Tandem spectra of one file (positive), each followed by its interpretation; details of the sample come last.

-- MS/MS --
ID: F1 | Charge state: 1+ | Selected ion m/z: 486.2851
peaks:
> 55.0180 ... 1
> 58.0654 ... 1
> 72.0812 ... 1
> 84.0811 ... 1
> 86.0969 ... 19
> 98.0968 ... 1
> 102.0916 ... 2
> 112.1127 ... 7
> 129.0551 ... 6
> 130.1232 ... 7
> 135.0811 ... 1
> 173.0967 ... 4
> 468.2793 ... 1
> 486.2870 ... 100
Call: Ion C28H40NO6+, likely [M+H]+ of C28H39NO6; structure open. Class: Benzene and substituted derivatives. Estimated probability 0.91. Observed at 2.1 min. CE 35.
Assigned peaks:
m/z 486.2870 C28H40NO6+ (precursor)
m/z 173.0967 C12H13O+
m/z 135.0811 C9H11O+
m/z 130.1232 C7H16NO+
m/z 129.0551 C6H9O3+
m/z 112.1127 C7H14N+
m/z 102.0916 C5H12NO+
m/z 86.0969 C5H12N+
m/z 84.0811 C5H10N+
m/z 72.0812 C4H10N+
m/z 58.0654 C3H8N+
m/z 55.0180 C3H3O+
Candidates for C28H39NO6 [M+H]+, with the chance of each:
C=CC(=O)OCC(O)COc1ccc(C(C)(C)c2ccc(OCC(O)CN(CC)CC)cc2)cc1 (in silico): 16%
other: 84%

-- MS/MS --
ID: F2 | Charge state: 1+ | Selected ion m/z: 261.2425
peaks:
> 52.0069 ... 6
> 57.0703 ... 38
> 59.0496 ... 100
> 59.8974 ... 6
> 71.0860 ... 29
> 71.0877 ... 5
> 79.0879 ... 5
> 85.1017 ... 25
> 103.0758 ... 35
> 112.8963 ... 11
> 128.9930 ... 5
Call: Ion C15H33O3+, likely [M+H]+ of C15H32O3; structure open. Class: Organooxygen compounds. Estimated probability 0.97. Observed at 2.1 min. CE 35.
Assigned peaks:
m/z 103.0758 C5H11O2+
m/z 85.1017 C6H13+
m/z 71.0860 C5H11+
m/z 59.0496 C3H7O+
m/z 57.0703 C4H9+
Candidates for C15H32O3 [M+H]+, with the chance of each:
1-[2-(2-methoxyethoxy)ethoxy]decane, CCCCCCCCCCOCCOCCOC: 45%
other: 55%

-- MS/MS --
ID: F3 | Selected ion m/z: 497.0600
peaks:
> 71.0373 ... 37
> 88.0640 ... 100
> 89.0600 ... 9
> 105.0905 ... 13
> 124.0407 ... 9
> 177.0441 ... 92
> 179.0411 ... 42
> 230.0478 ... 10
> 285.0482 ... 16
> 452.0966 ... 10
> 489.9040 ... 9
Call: No confident match or formula. Observed at 2.1 min. CE 35.

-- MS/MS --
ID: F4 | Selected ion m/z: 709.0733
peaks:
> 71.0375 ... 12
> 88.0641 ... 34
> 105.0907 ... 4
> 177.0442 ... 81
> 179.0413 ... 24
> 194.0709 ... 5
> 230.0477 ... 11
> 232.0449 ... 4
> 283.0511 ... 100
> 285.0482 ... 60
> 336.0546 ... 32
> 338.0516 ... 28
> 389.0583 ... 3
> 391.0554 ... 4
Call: Unknown. Observed at 2.1 min. CE 35.

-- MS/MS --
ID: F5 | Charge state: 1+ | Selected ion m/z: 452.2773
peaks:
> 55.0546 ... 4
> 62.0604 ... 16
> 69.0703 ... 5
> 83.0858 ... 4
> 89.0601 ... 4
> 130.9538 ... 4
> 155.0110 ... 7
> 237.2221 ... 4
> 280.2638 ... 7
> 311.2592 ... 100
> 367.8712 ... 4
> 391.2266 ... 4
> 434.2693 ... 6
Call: Lipid: LPE 16:1 (C21H42NO7P, [M+H]+). Observed at 2.1 min. CE 35.
Assigned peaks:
m/z 434.2693 C21H41NO6P+ loss of H2O
m/z 391.2266 C19H36O6P+ loss of C2H7NO
m/z 311.2592 C19H35O3+
m/z 280.2638 C18H34NO+
m/z 237.2221 C16H29O+
m/z 155.0110 C3H8O5P+
m/z 89.0601 C4H9O2+
m/z 83.0858 C6H11+
m/z 69.0703 C5H9+
m/z 62.0604 C2H8NO+
m/z 55.0546 C4H7+

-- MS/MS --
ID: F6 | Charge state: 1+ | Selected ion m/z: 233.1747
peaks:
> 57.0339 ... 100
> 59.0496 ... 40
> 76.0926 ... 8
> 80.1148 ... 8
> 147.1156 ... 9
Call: Ion formula C12H25O4+; adduct and structure open. Estimated probability 0.96. Observed at 2.1 min. CE 35.
Assigned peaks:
m/z 59.0496 C3H7O+
m/z 57.0339 C3H5O+
Candidates, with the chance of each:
Tetrapropylene glycol, CC(O)COC(C)COC(C)COC(C)CO as [M+H-H2O]+: 12%
3-[3-(3-prop-2-enoxypropoxy)propoxy]propan-1-ol, C=CCOCCCOCCCOCCCO as [M+H]+: 6%
other: 82%

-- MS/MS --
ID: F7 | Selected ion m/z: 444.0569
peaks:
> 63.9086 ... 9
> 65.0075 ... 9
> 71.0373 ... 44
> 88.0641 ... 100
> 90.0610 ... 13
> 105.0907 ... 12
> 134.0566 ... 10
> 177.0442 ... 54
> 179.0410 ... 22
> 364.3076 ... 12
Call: No confident match or formula. Observed at 2.1 min. CE 35.

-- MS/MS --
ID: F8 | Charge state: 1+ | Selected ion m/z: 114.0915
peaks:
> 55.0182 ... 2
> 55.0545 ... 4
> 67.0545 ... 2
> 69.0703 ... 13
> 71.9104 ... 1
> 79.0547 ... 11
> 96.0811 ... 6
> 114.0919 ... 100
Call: Ion formula C6H12NO+; adduct and structure open. Estimated probability 1.00. Observed at 2.1 min. CE 35.
Assigned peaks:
m/z 114.0919 C6H12NO+ (precursor)
m/z 96.0811 C6H10N+ loss of H2O
m/z 79.0547 C6H7+ loss of H2O + NH3
m/z 69.0703 C5H9+ loss of CH3NO
m/z 67.0545 C5H7+ loss of CH5NO
m/z 55.0545 C4H7+ loss of C2H5NO
m/z 55.0182 C3H3O+ loss of C3H9N

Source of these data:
Organism or sample type: Vibrio cholerae
Acquired on: Thermo Fusion Orbitrap
Strain: N16961 background
Method: hilic pos
Material: bacterial cells
This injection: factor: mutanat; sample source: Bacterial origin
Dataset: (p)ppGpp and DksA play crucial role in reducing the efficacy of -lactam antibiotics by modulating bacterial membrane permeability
